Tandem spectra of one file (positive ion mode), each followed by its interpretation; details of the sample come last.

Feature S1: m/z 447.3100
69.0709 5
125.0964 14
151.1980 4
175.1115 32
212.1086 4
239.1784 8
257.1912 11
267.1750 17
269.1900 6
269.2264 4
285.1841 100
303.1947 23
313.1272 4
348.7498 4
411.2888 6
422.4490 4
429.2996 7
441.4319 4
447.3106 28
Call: The ion is C27H43O5+. Observed at 7.0 min.
Peak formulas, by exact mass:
  m/z 69.0709 C5H9+
  m/z 125.0964 C8H13O+
  m/z 175.1115 C12H15O+
  m/z 239.1784 C18H23+
  m/z 257.1912 C18H25O+
  m/z 269.1900 C19H25O+
  m/z 269.2264 C20H29+
  m/z 285.1841 C19H25O2+
  m/z 303.1947 C19H27O3+
  m/z 411.2888 C27H39O3+ (loss of 2 H2O)
  m/z 429.2996 C27H41O4+ (loss of H2O)
  m/z 447.3106 C27H43O5+ precursor

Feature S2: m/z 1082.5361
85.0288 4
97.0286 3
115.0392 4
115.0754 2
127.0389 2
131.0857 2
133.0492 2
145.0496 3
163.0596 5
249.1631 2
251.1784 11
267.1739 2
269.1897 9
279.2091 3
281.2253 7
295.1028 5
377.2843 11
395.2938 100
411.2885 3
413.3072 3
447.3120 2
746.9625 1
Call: Likely formula C50H80O24 ([M+NH4]+, ion C50H84NO24+). Likely class: Steroids and steroid derivatives. Observed at 7.0 min.
Peak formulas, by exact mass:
  m/z 85.0288 C4H5O2+
  m/z 115.0392 C5H7O3+
  m/z 163.0596 C6H11O5+
  m/z 251.1784 C19H23+
  m/z 269.1897 C19H25O+
  m/z 281.2253 C21H29+
  m/z 295.1028 C11H19O9+
  m/z 377.2843 C27H37O+
  m/z 395.2938 C27H39O2+

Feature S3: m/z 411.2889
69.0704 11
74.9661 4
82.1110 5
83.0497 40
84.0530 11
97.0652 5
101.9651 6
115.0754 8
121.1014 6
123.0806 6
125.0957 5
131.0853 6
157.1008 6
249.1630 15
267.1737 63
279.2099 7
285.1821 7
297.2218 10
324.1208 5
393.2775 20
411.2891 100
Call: The ion is C27H39O3+. Observed at 7.0 min.
Peak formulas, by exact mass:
  m/z 69.0704 C5H9+
  m/z 83.0497 C5H7O+
  m/z 97.0652 C6H9O+
  m/z 115.0754 C6H11O2+
  m/z 121.1014 C9H13+
  m/z 123.0806 C8H11O+
  m/z 125.0957 C8H13O+
  m/z 131.0853 C10H11+
  m/z 157.1008 C12H13+
  m/z 249.1630 C19H21+
  m/z 267.1737 C19H23O+
  m/z 279.2099 C21H27+
  m/z 297.2218 C21H29O+
  m/z 393.2775 C27H37O2+ (loss of H2O)
  m/z 411.2891 C27H39O3+ precursor

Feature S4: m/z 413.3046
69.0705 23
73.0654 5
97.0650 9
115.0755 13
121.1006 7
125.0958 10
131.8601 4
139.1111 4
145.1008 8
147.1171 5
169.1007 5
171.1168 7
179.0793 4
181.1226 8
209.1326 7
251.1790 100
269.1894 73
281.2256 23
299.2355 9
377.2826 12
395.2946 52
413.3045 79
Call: The ion is C27H41O3+. Observed at 7.0 min.
Peak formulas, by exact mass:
  m/z 69.0705 C5H9+
  m/z 73.0654 C4H9O+
  m/z 97.0650 C6H9O+
  m/z 115.0755 C6H11O2+
  m/z 121.1006 C9H13+
  m/z 125.0958 C8H13O+
  m/z 139.1111 C9H15O+
  m/z 145.1008 C11H13+
  m/z 147.1171 C11H15+
  m/z 169.1007 C13H13+
  m/z 171.1168 C13H15+
  m/z 181.1226 C11H17O2+
  m/z 209.1326 C16H17+
  m/z 251.1790 C19H23+
  m/z 269.1894 C19H25O+
  m/z 281.2256 C21H29+
  m/z 377.2826 C27H37O+ (loss of 2 H2O)
  m/z 395.2946 C27H39O2+ (loss of H2O)
  m/z 413.3045 C27H41O3+ precursor

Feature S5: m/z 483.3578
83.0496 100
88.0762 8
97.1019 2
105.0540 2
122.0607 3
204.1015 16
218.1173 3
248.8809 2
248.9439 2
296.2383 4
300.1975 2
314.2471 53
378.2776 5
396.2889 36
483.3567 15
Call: The ion is C30H47N2O3+. Observed at 7.0 min.
Peak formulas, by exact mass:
  m/z 83.0496 C5H7O+
  m/z 88.0762 C4H10NO+
  m/z 204.1015 C12H14NO2+
  m/z 314.2471 C21H32NO+
  m/z 378.2776 C26H36NO+
  m/z 396.2889 C26H38NO2+ (loss of C4H9NO)
  m/z 483.3567 C30H47N2O3+ precursor

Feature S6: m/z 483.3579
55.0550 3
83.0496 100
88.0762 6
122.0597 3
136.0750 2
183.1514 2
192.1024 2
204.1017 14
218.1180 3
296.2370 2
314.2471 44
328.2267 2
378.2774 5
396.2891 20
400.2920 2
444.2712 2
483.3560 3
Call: The ion is C30H47N2O3+. Observed at 7.1 min.
Peak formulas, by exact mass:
  m/z 83.0496 C5H7O+
  m/z 88.0762 C4H10NO+
  m/z 204.1017 C12H14NO2+
  m/z 314.2471 C21H32NO+
  m/z 396.2891 C26H38NO2+ (loss of C4H9NO)
  m/z 483.3560 C30H47N2O3+ precursor

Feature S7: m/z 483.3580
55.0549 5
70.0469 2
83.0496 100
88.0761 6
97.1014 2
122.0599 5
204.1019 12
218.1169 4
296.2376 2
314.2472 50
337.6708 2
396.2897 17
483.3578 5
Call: The ion is C30H47N2O3+. Observed at 7.1 min.
Peak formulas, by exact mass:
  m/z 55.0549 C4H7+
  m/z 83.0496 C5H7O+
  m/z 88.0761 C4H10NO+
  m/z 122.0599 C7H8NO+
  m/z 204.1019 C12H14NO2+
  m/z 314.2472 C21H32NO+
  m/z 396.2897 C26H38NO2+ (loss of C4H9NO)
  m/z 483.3578 C30H47N2O3+ precursor

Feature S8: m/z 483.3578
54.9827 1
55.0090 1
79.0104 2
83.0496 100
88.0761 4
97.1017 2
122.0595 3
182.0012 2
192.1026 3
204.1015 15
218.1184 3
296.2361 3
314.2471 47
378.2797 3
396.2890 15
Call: The ion is C30H47N2O3+. Observed at 7.1 min.
Peak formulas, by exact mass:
  m/z 83.0496 C5H7O+
  m/z 88.0761 C4H10NO+
  m/z 204.1015 C12H14NO2+
  m/z 314.2471 C21H32NO+
  m/z 396.2890 C26H38NO2+ (loss of C4H9NO)

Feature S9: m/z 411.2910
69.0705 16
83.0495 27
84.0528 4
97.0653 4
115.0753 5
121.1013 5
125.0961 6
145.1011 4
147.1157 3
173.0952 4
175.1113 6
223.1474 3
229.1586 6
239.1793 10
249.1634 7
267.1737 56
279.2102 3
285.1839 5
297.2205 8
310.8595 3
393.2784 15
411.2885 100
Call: The ion is C27H39O3+. Observed at 7.1 min.
Peak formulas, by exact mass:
  m/z 69.0705 C5H9+
  m/z 83.0495 C5H7O+
  m/z 97.0653 C6H9O+
  m/z 115.0753 C6H11O2+
  m/z 121.1013 C9H13+
  m/z 125.0961 C8H13O+
  m/z 145.1011 C11H13+
  m/z 175.1113 C12H15O+
  m/z 223.1474 C17H19+
  m/z 229.1586 C16H21O+
  m/z 239.1793 C18H23+
  m/z 249.1634 C19H21+
  m/z 267.1737 C19H23O+
  m/z 279.2102 C21H27+
  m/z 285.1839 C19H25O2+
  m/z 297.2205 C21H29O+
  m/z 393.2784 C27H37O2+ (loss of H2O)
  m/z 411.2885 C27H39O3+ precursor

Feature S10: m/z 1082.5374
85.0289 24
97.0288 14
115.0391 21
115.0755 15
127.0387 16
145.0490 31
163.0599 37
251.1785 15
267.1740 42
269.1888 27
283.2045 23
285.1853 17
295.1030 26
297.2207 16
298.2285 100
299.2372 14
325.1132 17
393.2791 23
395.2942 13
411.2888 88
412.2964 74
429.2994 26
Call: Likely formula C50H80O24 ([M+NH4]+, ion C50H84NO24+). Likely class: Steroids and steroid derivatives. Observed at 7.1 min.
Peak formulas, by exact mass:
  m/z 85.0289 C4H5O2+
  m/z 97.0288 C5H5O2+
  m/z 115.0391 C5H7O3+
  m/z 115.0755 C6H11O2+
  m/z 127.0387 C6H7O3+
  m/z 145.0490 C6H9O4+
  m/z 163.0599 C6H11O5+
  m/z 251.1785 C19H23+
  m/z 267.1740 C19H23O+
  m/z 283.2045 C20H27O+
  m/z 285.1853 C19H25O2+
  m/z 295.1030 C11H19O9+
  m/z 297.2207 C21H29O+
  m/z 298.2285 C21H30O+•
  m/z 299.2372 C21H31O+
  m/z 325.1132 C12H21O10+
  m/z 393.2791 C27H37O2+
  m/z 395.2942 C27H39O2+
  m/z 411.2888 C27H39O3+
  m/z 412.2964 C27H40O3+•
  m/z 429.2994 C27H41O4+

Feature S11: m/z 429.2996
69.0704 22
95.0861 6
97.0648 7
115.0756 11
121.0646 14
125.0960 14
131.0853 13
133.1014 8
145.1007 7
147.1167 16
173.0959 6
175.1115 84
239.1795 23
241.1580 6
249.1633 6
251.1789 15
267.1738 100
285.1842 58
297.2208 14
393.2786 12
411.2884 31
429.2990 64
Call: The ion is C27H41O4+. Observed at 7.1 min.
Peak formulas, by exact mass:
  m/z 69.0704 C5H9+
  m/z 95.0861 C7H11+
  m/z 97.0648 C6H9O+
  m/z 115.0756 C6H11O2+
  m/z 121.0646 C8H9O+
  m/z 125.0960 C8H13O+
  m/z 131.0853 C10H11+
  m/z 133.1014 C10H13+
  m/z 145.1007 C11H13+
  m/z 147.1167 C11H15+
  m/z 173.0959 C12H13O+
  m/z 175.1115 C12H15O+
  m/z 239.1795 C18H23+
  m/z 241.1580 C17H21O+
  m/z 251.1789 C19H23+
  m/z 267.1738 C19H23O+
  m/z 285.1842 C19H25O2+
  m/z 297.2208 C21H29O+
  m/z 393.2786 C27H37O2+ (loss of 2 H2O)
  m/z 411.2884 C27H39O3+ (loss of H2O)
  m/z 429.2990 C27H41O4+ precursor

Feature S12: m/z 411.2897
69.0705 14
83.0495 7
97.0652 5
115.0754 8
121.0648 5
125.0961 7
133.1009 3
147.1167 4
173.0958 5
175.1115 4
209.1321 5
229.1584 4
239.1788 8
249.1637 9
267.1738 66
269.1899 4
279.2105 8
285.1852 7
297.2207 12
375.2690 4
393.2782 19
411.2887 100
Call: The ion is C27H39O3+. Observed at 7.1 min.
Peak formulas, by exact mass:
  m/z 69.0705 C5H9+
  m/z 83.0495 C5H7O+
  m/z 97.0652 C6H9O+
  m/z 115.0754 C6H11O2+
  m/z 121.0648 C8H9O+
  m/z 125.0961 C8H13O+
  m/z 133.1009 C10H13+
  m/z 147.1167 C11H15+
  m/z 173.0958 C12H13O+
  m/z 175.1115 C12H15O+
  m/z 209.1321 C16H17+
  m/z 229.1584 C16H21O+
  m/z 239.1788 C18H23+
  m/z 249.1637 C19H21+
  m/z 267.1738 C19H23O+
  m/z 269.1899 C19H25O+
  m/z 279.2105 C21H27+
  m/z 285.1852 C19H25O2+
  m/z 297.2207 C21H29O+
  m/z 375.2690 C27H35O+ (loss of 2 H2O)
  m/z 393.2782 C27H37O2+ (loss of H2O)
  m/z 411.2887 C27H39O3+ precursor

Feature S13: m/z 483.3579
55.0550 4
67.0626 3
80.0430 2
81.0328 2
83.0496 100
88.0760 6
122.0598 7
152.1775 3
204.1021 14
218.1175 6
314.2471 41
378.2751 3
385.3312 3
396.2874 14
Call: The ion is C30H47N2O3+. Observed at 7.1 min.
Peak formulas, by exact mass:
  m/z 83.0496 C5H7O+
  m/z 88.0760 C4H10NO+
  m/z 122.0598 C7H8NO+
  m/z 204.1021 C12H14NO2+
  m/z 218.1175 C13H16NO2+
  m/z 314.2471 C21H32NO+

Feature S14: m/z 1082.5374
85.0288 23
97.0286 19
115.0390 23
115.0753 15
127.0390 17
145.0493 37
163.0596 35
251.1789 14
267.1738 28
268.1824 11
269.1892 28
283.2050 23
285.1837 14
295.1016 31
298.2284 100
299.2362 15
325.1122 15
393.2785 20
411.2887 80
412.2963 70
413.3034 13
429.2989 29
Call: Likely formula C50H80O24 ([M+NH4]+, ion C50H84NO24+). Likely class: Steroids and steroid derivatives. Observed at 7.1 min.
Peak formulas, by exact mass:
  m/z 85.0288 C4H5O2+
  m/z 97.0286 C5H5O2+
  m/z 115.0390 C5H7O3+
  m/z 115.0753 C6H11O2+
  m/z 127.0390 C6H7O3+
  m/z 145.0493 C6H9O4+
  m/z 163.0596 C6H11O5+
  m/z 251.1789 C19H23+
  m/z 267.1738 C19H23O+
  m/z 268.1824 C19H24O+•
  m/z 269.1892 C19H25O+
  m/z 283.2050 C20H27O+
  m/z 285.1837 C19H25O2+
  m/z 295.1016 C11H19O9+
  m/z 298.2284 C21H30O+•
  m/z 299.2362 C21H31O+
  m/z 325.1122 C12H21O10+
  m/z 393.2785 C27H37O2+
  m/z 411.2887 C27H39O3+
  m/z 412.2963 C27H40O3+•
  m/z 413.3034 C27H41O3+
  m/z 429.2989 C27H41O4+

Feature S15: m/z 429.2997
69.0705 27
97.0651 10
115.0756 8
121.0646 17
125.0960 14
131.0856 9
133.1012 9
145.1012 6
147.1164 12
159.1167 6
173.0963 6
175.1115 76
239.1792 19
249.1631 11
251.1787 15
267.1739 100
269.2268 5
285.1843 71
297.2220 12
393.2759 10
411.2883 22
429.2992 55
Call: The ion is C27H41O4+. Observed at 7.1 min.
Peak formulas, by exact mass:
  m/z 69.0705 C5H9+
  m/z 97.0651 C6H9O+
  m/z 115.0756 C6H11O2+
  m/z 121.0646 C8H9O+
  m/z 125.0960 C8H13O+
  m/z 131.0856 C10H11+
  m/z 133.1012 C10H13+
  m/z 145.1012 C11H13+
  m/z 147.1164 C11H15+
  m/z 159.1167 C12H15+
  m/z 173.0963 C12H13O+
  m/z 175.1115 C12H15O+
  m/z 239.1792 C18H23+
  m/z 251.1787 C19H23+
  m/z 267.1739 C19H23O+
  m/z 269.2268 C20H29+
  m/z 285.1843 C19H25O2+
  m/z 297.2220 C21H29O+
  m/z 411.2883 C27H39O3+ (loss of H2O)
  m/z 429.2992 C27H41O4+ precursor

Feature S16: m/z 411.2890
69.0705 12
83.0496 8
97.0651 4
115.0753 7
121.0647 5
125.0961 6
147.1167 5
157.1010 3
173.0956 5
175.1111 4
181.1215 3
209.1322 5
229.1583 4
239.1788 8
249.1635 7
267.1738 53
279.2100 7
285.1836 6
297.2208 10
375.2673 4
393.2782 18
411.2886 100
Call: The ion is C27H39O3+. Observed at 7.1 min.
Peak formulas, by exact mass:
  m/z 69.0705 C5H9+
  m/z 83.0496 C5H7O+
  m/z 97.0651 C6H9O+
  m/z 115.0753 C6H11O2+
  m/z 121.0647 C8H9O+
  m/z 125.0961 C8H13O+
  m/z 147.1167 C11H15+
  m/z 157.1010 C12H13+
  m/z 173.0956 C12H13O+
  m/z 175.1111 C12H15O+
  m/z 181.1215 C11H17O2+
  m/z 209.1322 C16H17+
  m/z 229.1583 C16H21O+
  m/z 239.1788 C18H23+
  m/z 249.1635 C19H21+
  m/z 267.1738 C19H23O+
  m/z 279.2100 C21H27+
  m/z 297.2208 C21H29O+
  m/z 375.2673 C27H35O+ (loss of 2 H2O)
  m/z 393.2782 C27H37O2+ (loss of H2O)
  m/z 411.2886 C27H39O3+ precursor

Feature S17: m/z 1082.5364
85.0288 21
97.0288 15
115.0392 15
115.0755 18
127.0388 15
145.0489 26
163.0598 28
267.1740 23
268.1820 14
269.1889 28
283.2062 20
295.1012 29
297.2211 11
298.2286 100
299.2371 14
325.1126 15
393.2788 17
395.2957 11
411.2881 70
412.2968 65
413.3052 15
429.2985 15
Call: Likely formula C50H80O24 ([M+NH4]+, ion C50H84NO24+). Likely class: Steroids and steroid derivatives. Observed at 7.1 min.
Peak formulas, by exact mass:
  m/z 85.0288 C4H5O2+
  m/z 97.0288 C5H5O2+
  m/z 115.0392 C5H7O3+
  m/z 115.0755 C6H11O2+
  m/z 127.0388 C6H7O3+
  m/z 145.0489 C6H9O4+
  m/z 163.0598 C6H11O5+
  m/z 267.1740 C19H23O+
  m/z 268.1820 C19H24O+•
  m/z 269.1889 C19H25O+
  m/z 283.2062 C20H27O+
  m/z 295.1012 C11H19O9+
  m/z 297.2211 C21H29O+
  m/z 298.2286 C21H30O+•
  m/z 299.2371 C21H31O+
  m/z 325.1126 C12H21O10+
  m/z 393.2788 C27H37O2+
  m/z 395.2957 C27H39O2+
  m/z 411.2881 C27H39O3+
  m/z 412.2968 C27H40O3+•
  m/z 413.3052 C27H41O3+
  m/z 429.2985 C27H41O4+

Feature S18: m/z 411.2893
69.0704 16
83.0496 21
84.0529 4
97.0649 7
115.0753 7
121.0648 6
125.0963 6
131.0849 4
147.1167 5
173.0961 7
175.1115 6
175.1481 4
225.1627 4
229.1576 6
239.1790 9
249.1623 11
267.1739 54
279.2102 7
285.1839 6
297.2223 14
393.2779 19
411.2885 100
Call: The ion is C27H39O3+. Observed at 7.1 min.
Peak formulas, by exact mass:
  m/z 69.0704 C5H9+
  m/z 83.0496 C5H7O+
  m/z 97.0649 C6H9O+
  m/z 115.0753 C6H11O2+
  m/z 121.0648 C8H9O+
  m/z 125.0963 C8H13O+
  m/z 131.0849 C10H11+
  m/z 147.1167 C11H15+
  m/z 173.0961 C12H13O+
  m/z 175.1115 C12H15O+
  m/z 175.1481 C13H19+
  m/z 239.1790 C18H23+
  m/z 267.1739 C19H23O+
  m/z 279.2102 C21H27+
  m/z 285.1839 C19H25O2+
  m/z 297.2223 C21H29O+
  m/z 393.2779 C27H37O2+ (loss of H2O)
  m/z 411.2885 C27H39O3+ precursor

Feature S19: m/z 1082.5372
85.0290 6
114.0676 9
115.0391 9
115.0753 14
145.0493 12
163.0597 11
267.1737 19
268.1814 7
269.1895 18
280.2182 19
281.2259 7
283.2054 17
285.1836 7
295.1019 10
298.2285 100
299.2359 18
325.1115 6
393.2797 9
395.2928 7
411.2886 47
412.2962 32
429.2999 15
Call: Likely formula C50H80O24 ([M+NH4]+, ion C50H84NO24+). Likely class: Steroids and steroid derivatives. Observed at 7.2 min.
Peak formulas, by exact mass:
  m/z 85.0290 C4H5O2+
  m/z 115.0391 C5H7O3+
  m/z 115.0753 C6H11O2+
  m/z 145.0493 C6H9O4+
  m/z 163.0597 C6H11O5+
  m/z 267.1737 C19H23O+
  m/z 269.1895 C19H25O+
  m/z 280.2182 C21H28+•
  m/z 281.2259 C21H29+
  m/z 283.2054 C20H27O+
  m/z 295.1019 C11H19O9+
  m/z 298.2285 C21H30O+•
  m/z 299.2359 C21H31O+
  m/z 393.2797 C27H37O2+
  m/z 395.2928 C27H39O2+
  m/z 411.2886 C27H39O3+
  m/z 412.2962 C27H40O3+•
  m/z 429.2999 C27H41O4+

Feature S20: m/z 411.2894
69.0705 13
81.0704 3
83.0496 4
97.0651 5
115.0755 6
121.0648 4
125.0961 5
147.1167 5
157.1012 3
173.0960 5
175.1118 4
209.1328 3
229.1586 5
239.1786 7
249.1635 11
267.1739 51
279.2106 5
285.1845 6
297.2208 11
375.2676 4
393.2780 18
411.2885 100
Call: The ion is C27H39O3+. Observed at 7.2 min.
Peak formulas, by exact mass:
  m/z 69.0705 C5H9+
  m/z 81.0704 C6H9+
  m/z 83.0496 C5H7O+
  m/z 97.0651 C6H9O+
  m/z 115.0755 C6H11O2+
  m/z 121.0648 C8H9O+
  m/z 125.0961 C8H13O+
  m/z 147.1167 C11H15+
  m/z 157.1012 C12H13+
  m/z 173.0960 C12H13O+
  m/z 175.1118 C12H15O+
  m/z 209.1328 C16H17+
  m/z 229.1586 C16H21O+
  m/z 239.1786 C18H23+
  m/z 249.1635 C19H21+
  m/z 267.1739 C19H23O+
  m/z 279.2106 C21H27+
  m/z 285.1845 C19H25O2+
  m/z 297.2208 C21H29O+
  m/z 375.2676 C27H35O+ (loss of 2 H2O)
  m/z 393.2780 C27H37O2+ (loss of H2O)
  m/z 411.2885 C27H39O3+ precursor

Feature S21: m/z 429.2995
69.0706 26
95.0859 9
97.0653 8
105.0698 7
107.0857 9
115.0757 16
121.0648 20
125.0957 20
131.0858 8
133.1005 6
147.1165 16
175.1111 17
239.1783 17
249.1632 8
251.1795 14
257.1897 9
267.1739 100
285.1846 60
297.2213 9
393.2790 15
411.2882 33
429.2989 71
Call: The ion is C27H41O4+. Observed at 7.2 min.
Peak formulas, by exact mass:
  m/z 69.0706 C5H9+
  m/z 95.0859 C7H11+
  m/z 97.0653 C6H9O+
  m/z 105.0698 C8H9+
  m/z 107.0857 C8H11+
  m/z 115.0757 C6H11O2+
  m/z 121.0648 C8H9O+
  m/z 125.0957 C8H13O+
  m/z 131.0858 C10H11+
  m/z 133.1005 C10H13+
  m/z 147.1165 C11H15+
  m/z 175.1111 C12H15O+
  m/z 251.1795 C19H23+
  m/z 257.1897 C18H25O+
  m/z 267.1739 C19H23O+
  m/z 285.1846 C19H25O2+
  m/z 297.2213 C21H29O+
  m/z 393.2790 C27H37O2+ (loss of 2 H2O)
  m/z 411.2882 C27H39O3+ (loss of H2O)
  m/z 429.2989 C27H41O4+ precursor

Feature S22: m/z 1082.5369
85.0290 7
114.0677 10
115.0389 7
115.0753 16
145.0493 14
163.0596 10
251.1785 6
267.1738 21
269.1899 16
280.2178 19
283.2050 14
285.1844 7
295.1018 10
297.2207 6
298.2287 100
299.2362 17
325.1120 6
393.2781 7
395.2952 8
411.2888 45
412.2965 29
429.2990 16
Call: Likely formula C50H80O24 ([M+NH4]+, ion C50H84NO24+). Likely class: Steroids and steroid derivatives. Observed at 7.2 min.
Peak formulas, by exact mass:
  m/z 85.0290 C4H5O2+
  m/z 115.0389 C5H7O3+
  m/z 115.0753 C6H11O2+
  m/z 145.0493 C6H9O4+
  m/z 163.0596 C6H11O5+
  m/z 251.1785 C19H23+
  m/z 267.1738 C19H23O+
  m/z 269.1899 C19H25O+
  m/z 280.2178 C21H28+•
  m/z 283.2050 C20H27O+
  m/z 285.1844 C19H25O2+
  m/z 295.1018 C11H19O9+
  m/z 297.2207 C21H29O+
  m/z 298.2287 C21H30O+•
  m/z 299.2362 C21H31O+
  m/z 325.1120 C12H21O10+
  m/z 393.2781 C27H37O2+
  m/z 395.2952 C27H39O2+
  m/z 411.2888 C27H39O3+
  m/z 412.2965 C27H40O3+•
  m/z 429.2990 C27H41O4+

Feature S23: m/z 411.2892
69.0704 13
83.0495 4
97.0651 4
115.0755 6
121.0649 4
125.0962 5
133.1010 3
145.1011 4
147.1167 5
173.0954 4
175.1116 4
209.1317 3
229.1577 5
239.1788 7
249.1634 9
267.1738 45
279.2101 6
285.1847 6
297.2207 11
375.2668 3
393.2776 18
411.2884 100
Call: The ion is C27H39O3+. Observed at 7.2 min.
Peak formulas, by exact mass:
  m/z 69.0704 C5H9+
  m/z 83.0495 C5H7O+
  m/z 97.0651 C6H9O+
  m/z 115.0755 C6H11O2+
  m/z 121.0649 C8H9O+
  m/z 125.0962 C8H13O+
  m/z 133.1010 C10H13+
  m/z 145.1011 C11H13+
  m/z 147.1167 C11H15+
  m/z 173.0954 C12H13O+
  m/z 175.1116 C12H15O+
  m/z 209.1317 C16H17+
  m/z 229.1577 C16H21O+
  m/z 239.1788 C18H23+
  m/z 249.1634 C19H21+
  m/z 267.1738 C19H23O+
  m/z 279.2101 C21H27+
  m/z 285.1847 C19H25O2+
  m/z 297.2207 C21H29O+
  m/z 375.2668 C27H35O+ (loss of 2 H2O)
  m/z 393.2776 C27H37O2+ (loss of H2O)
  m/z 411.2884 C27H39O3+ precursor

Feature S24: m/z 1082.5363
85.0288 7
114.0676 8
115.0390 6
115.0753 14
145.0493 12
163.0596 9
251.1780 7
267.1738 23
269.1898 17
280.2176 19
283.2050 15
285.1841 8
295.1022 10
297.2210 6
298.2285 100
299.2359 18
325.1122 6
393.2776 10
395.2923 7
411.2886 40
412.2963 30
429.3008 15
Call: Likely formula C50H80O24 ([M+NH4]+, ion C50H84NO24+). Likely class: Steroids and steroid derivatives. Observed at 7.2 min.
Peak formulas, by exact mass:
  m/z 85.0288 C4H5O2+
  m/z 115.0390 C5H7O3+
  m/z 115.0753 C6H11O2+
  m/z 145.0493 C6H9O4+
  m/z 163.0596 C6H11O5+
  m/z 267.1738 C19H23O+
  m/z 269.1898 C19H25O+
  m/z 280.2176 C21H28+•
  m/z 283.2050 C20H27O+
  m/z 285.1841 C19H25O2+
  m/z 295.1022 C11H19O9+
  m/z 297.2210 C21H29O+
  m/z 298.2285 C21H30O+•
  m/z 299.2359 C21H31O+
  m/z 325.1122 C12H21O10+
  m/z 393.2776 C27H37O2+
  m/z 411.2886 C27H39O3+
  m/z 412.2963 C27H40O3+•
  m/z 429.3008 C27H41O4+

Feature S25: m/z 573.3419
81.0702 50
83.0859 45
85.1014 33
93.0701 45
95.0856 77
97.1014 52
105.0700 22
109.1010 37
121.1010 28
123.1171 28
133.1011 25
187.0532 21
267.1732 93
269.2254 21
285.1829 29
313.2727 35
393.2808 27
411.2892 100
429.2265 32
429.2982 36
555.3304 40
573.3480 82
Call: The ion is C33H49O8+. Observed at 7.2 min.
Peak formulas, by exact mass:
  m/z 81.0702 C6H9+
  m/z 83.0859 C6H11+
  m/z 85.1014 C6H13+
  m/z 93.0701 C7H9+
  m/z 95.0856 C7H11+
  m/z 97.1014 C7H13+
  m/z 105.0700 C8H9+
  m/z 109.1010 C8H13+
  m/z 121.1010 C9H13+
  m/z 123.1171 C9H15+
  m/z 133.1011 C10H13+
  m/z 269.2254 C20H29+
  m/z 313.2727 C19H37O3+
  m/z 393.2808 C27H37O2+
  m/z 411.2892 C27H39O3+
  m/z 429.2265 C25H33O6+
  m/z 429.2982 C27H41O4+
  m/z 555.3304 C33H47O7+ (loss of H2O)
  m/z 573.3480 C33H49O8+ precursor

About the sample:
Species: Clivia miniata
MS platform: Orbitrap Fusion
Sample: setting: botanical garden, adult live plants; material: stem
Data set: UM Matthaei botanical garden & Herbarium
